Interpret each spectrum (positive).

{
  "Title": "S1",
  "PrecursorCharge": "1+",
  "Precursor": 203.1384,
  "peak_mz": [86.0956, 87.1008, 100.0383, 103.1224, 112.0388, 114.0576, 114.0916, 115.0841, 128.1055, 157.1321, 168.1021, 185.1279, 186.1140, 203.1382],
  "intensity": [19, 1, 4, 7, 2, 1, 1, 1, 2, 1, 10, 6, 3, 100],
  "ann": ["C5H12N+", "", "C4H6NO2+", "C5H15N2+", "", "", "C6H12NO+", "", "C7H14NO+", "C8H17N2O+", "C9H14NO2+", "C9H17N2O2+", "", "C9H19N2O3+ (precursor)"]
}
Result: C9H19N2O3+; most likely C9H18N2O3 as [M+H]+. No structure assigned. Estimated probability 0.96. Retention 0.6 min.
Candidates for C9H18N2O3 [M+H]+, with the chance of each: 4-(5-aminopentylamino)-4-oxobutanoic acid, NCCCCCNC(=O)CCC(=O)O (in silico) 0.19; none of these 0.81

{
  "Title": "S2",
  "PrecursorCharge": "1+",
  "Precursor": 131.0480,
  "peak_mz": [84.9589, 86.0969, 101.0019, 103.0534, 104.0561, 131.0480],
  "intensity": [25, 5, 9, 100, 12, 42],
  "ann": ["", "", "", "C8H7+", "", "C9H7O+ (precursor)"]
}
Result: Ion formula C9H7O+; adduct and structure open. Estimated probability 1.00. Retention 1.2 min.
Candidates for C9H8O2 [M+H-H2O]+, with the chance of each: Cinnamic acid, O=C(O)C=Cc1ccccc1 0.30; none of these 0.70

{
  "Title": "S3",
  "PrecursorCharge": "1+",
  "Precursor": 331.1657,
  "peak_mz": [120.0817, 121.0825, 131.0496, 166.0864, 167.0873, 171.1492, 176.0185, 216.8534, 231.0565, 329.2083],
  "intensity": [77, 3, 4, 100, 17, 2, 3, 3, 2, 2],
  "ann": ["", "", "C9H7O+", "C9H12NO2+", "", "", "", "", "", ""]
}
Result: C9H11NO2, seen as [2M+H]+. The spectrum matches Phenylalanine, NC(Cc1ccccc1)C(=O)O (MSI level 2). (Organic acids and derivatives / Carboxylic acids and derivatives). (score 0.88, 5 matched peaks). Retention 1.3 min.

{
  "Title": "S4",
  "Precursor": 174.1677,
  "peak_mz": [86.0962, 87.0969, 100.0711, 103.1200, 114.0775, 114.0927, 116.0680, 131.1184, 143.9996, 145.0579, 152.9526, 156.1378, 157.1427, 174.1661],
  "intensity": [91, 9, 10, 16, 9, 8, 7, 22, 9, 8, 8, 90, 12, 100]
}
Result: Unassigned. Retention 1.4 min.

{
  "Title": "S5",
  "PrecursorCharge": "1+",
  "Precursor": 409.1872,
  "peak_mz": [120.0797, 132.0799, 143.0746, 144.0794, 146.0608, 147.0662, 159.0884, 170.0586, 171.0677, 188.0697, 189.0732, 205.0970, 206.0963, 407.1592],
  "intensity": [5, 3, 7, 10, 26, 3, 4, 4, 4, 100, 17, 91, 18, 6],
  "ann": ["C8H10N+", "", "", "C10H10N+", "", "", "", "", "", "C11H10NO2+", "", "C11H13N2O2+", "C15H12N+", ""]
}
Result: Ion formula C22H25N4O4+; adduct and structure open. Likely class: Indoles and derivatives. Estimated probability 0.99. Retention 2.3 min.

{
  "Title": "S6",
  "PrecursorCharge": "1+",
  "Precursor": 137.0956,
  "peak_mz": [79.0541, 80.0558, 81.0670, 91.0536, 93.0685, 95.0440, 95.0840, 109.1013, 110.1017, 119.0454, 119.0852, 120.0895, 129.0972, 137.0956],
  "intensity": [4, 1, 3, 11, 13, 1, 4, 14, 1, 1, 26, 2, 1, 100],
  "ann": ["C6H7+", "", "", "C7H7+", "C7H9+", "", "", "C8H13+", "", "", "C9H11+", "", "", "C9H13O+ (precursor)"]
}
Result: Ion formula C9H13O+; adduct and structure open. Possibly formed in the source. Estimated probability 1.00. Retention 2.4 min.

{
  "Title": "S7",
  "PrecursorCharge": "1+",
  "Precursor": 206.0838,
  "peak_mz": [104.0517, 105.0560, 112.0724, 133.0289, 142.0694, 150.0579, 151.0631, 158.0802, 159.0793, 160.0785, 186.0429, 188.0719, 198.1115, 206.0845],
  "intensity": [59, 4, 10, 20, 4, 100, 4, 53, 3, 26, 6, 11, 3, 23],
  "ann": ["C4H10NS+", "", "", "", "", "C5H12NO2S+ (piece *NC(CCSC)C(=O)O)", "", "C7H12NO3+", "", "C7H14NOS+", "", "", "", "C8H16NO3S+ (precursor)"]
}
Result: [M+H]+ of C8H15NO3S; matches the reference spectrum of CCC(=O)NC(CCSC)C(=O)O. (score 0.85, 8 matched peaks). Retention 2.6 min.

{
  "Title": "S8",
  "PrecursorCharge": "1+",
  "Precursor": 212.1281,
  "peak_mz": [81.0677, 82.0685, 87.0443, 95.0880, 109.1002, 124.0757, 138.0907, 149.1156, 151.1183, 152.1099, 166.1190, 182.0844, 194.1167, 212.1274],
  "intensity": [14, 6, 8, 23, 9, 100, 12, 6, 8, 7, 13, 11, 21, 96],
  "ann": ["", "", "C4H7O2+", "", "C8H13+", "C7H10NO+", "C8H12NO+", "", "", "", "", "", "C11H16NO2+", "C11H18NO3+ (precursor)"]
}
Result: Ion formula C11H18NO3+; adduct and structure open. Estimated probability 1.00. Retention 2.9 min.

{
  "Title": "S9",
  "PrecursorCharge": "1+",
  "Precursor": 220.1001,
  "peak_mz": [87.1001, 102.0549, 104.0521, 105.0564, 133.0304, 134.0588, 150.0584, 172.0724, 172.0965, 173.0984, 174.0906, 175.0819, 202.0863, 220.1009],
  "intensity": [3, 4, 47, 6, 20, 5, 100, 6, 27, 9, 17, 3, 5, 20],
  "ann": ["", "C4H8NO2+", "C4H10NS+", "", "C5H9O2S+", "", "C5H12NO2S+", "", "C8H14NO3+", "", "", "", "", "C9H18NO3S+ (precursor)"]
}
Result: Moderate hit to Met-C4:0, CCCC(=O)NC(CCSC)C(=O)O; C9H17NO3S as [M+H]+. The formula is firmer than the structure. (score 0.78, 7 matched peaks). Retention 3.0 min.

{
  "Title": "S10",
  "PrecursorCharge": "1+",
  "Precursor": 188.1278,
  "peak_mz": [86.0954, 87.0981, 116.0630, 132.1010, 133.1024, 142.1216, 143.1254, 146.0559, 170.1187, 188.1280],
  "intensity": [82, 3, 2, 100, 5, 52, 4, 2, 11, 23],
  "ann": ["C5H12N+", "", "", "C6H14NO2+", "", "C8H16NO+", "", "", "", "C9H18NO3+ (precursor)"]
}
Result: C9H18NO3+; most likely C9H17NO3 as [M+H]+. No structure assigned. Estimated probability 0.96. Retention 3.1 min.
Candidates for C9H17NO3 [M+H]+, with the chance of each: 4-methyl-2-(propanoylamino)pentanoic acid, CCC(=O)NC(CC(C)C)C(=O)O 0.21; none of these 0.79

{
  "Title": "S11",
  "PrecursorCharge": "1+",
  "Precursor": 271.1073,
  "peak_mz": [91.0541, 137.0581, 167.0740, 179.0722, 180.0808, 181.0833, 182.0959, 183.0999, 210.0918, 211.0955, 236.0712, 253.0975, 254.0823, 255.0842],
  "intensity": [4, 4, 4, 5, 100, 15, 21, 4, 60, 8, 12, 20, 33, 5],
  "ann": ["", "", "", "", "C13H10N+", "", "C13H12N+", "", "C14H12NO+", "", "", "C15H13N2O2+", "", ""]
}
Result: [M+H]+ of 10,11-Dihydro-10,11-dihydroxycarbamazepine (C15H14N2O3); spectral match. NC(=O)N1c2ccccc2C(O)C(O)c2ccccc21. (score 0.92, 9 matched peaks). Retention 3.2 min.

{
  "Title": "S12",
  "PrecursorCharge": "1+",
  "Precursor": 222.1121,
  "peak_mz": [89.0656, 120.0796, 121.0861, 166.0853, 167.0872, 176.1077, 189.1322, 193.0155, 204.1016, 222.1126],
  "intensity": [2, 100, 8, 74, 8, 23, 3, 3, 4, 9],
  "ann": ["", "C8H10N+ phenylalanine immonium", "", "C9H12NO2+ (piece *NC(Cc1ccccc1)C(=O)O)", "", "", "", "", "", "C12H16NO3+ (precursor)"]
}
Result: C12H15NO3, [M+H]+, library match (level 2). SMILES c1ccccc1CC(NC(=O)CC)C(=O)O. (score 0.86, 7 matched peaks). Retention 3.3 min.

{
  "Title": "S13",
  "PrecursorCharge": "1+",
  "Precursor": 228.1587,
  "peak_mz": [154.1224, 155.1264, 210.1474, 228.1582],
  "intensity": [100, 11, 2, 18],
  "ann": ["C9H16NO+", "", "", "C12H22NO3+ (precursor)"]
}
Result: C12H22NO3+; most likely C12H21NO3 as [M+H]+. No structure assigned. Estimated probability 0.92. Retention 3.6 min.

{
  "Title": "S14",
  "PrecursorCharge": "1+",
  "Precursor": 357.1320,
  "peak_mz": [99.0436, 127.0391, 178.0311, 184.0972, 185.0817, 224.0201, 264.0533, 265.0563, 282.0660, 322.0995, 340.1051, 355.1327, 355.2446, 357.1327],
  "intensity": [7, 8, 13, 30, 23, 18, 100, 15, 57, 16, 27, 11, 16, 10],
  "ann": ["", "C6H7O3+", "", "C9H14NO3+", "C12H11NO+•", "C6H10NO6S+", "C9H14NO6S+", "", "", "", "C12H22NO8S+", "", "", "C12H25N2O8S+ (precursor)"]
}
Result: [M+NH4]+ of C12H21NO8S. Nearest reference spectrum topiramate, C(OS(N)(=O)=O)C12OCC3OC(C)(C)OC3C1OC(C)(C)O2; the fit is partial, so an isomer is as likely. Compound class: Organoheterocyclic compounds > Dioxolopyrans. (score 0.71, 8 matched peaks). Retention 3.6 min.

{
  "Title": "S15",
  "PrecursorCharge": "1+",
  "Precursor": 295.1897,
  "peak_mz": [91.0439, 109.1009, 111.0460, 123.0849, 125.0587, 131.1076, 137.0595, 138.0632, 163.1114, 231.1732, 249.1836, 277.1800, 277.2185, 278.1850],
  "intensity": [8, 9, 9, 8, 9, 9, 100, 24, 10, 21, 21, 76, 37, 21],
  "ann": ["", "C8H13+", "", "", "C7H9O2+", "", "C8H9O2+", "", "C11H15O+", "C16H23O+", "C16H25O2+", "C17H25O3+", "", ""]
}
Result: Ion formula C17H27O4+; adduct and structure open. Estimated probability 0.98. Retention 4.9 min.

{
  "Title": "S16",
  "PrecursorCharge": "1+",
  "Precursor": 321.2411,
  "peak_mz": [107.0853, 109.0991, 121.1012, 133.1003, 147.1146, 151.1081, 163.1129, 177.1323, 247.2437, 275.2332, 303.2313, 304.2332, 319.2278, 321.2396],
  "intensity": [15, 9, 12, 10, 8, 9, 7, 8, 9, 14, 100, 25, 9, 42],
  "ann": ["C8H11+", "", "C9H13+", "C10H13+", "", "", "", "", "", "", "C20H31O2+", "", "", "C20H33O3+ (precursor)"]
}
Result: Ion formula C20H33O3+; adduct and structure open. Estimated probability 1.00. Retention 5.3 min.

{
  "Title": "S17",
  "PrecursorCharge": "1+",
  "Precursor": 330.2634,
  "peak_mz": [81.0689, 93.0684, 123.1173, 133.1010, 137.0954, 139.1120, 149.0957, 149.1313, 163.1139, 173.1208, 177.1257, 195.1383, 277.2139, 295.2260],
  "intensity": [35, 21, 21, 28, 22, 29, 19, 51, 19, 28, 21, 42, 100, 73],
  "ann": ["C6H9+", "", "C9H15+", "C10H13+", "C9H13O+", "C9H15O+", "C10H13O+", "C11H17+", "", "", "C12H17O+", "", "C18H29O2+", "C18H31O3+"]
}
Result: Ion formula C18H36NO4+; adduct and structure open. Estimated probability 0.98. Retention 5.4 min.

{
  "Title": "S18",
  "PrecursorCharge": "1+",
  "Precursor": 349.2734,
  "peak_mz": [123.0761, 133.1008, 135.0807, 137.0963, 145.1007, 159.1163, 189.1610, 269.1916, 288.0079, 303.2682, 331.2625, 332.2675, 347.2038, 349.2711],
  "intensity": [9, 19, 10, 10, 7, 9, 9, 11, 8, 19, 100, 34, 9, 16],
  "ann": ["", "C10H13+", "C9H11O+", "C9H13O+", "C11H13+", "C12H15+", "", "", "", "C21H35O+", "C22H35O2+", "", "", "C22H37O3+ (precursor)"]
}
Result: Ion formula C22H37O3+; adduct and structure open. Estimated probability 0.99. Retention 5.8 min.

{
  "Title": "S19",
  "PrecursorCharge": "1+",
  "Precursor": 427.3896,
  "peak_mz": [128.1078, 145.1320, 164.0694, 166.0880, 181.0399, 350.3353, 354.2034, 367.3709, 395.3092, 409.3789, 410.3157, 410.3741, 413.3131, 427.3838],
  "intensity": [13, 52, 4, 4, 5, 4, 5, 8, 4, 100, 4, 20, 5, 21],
  "ann": ["", "C7H17N2O+", "", "", "", "", "", "", "", "C25H49N2O2+", "", "", "", "C25H51N2O3+ (precursor)"]
}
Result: C25H51N2O3+; most likely C25H50N2O3 as [M+H]+. No structure assigned. Likely class: Fatty Acyls. Estimated probability 0.98. Retention 6.0 min.
Candidates for C25H50N2O3 [M+H]+, with the chance of each: CCCCCCCCCCCCCCCC(O)CC(=O)NCCCCCNC(C)=O (in silico) 0.11; none of these 0.89

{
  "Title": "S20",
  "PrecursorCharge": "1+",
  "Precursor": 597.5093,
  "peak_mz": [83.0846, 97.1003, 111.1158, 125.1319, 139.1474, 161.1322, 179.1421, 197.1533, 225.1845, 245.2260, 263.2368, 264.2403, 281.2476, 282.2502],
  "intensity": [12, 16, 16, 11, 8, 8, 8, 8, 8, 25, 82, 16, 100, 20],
  "ann": ["C6H11+", "C7H13+", "C8H15+", "C9H17+", "C10H19+", "C12H17+", "C12H19O+", "C12H21O2+", "C14H25O2+", "C18H29+", "C18H31O+", "", "C18H33O2+", ""]
}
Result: Ion formula C36H69O6+; adduct and structure open. Likely class: Fatty Acyls. Estimated probability 0.99. Retention 6.2 min.

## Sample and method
Organism or sample type: Homo sapiens
Mass spectrometer: maXis impact HD
Extract: 90% ethanol-water
Method: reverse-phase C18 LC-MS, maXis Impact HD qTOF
Material: stool (fecal swab)
Study: American Gut Phase 1 - Metabolomics
MassIVE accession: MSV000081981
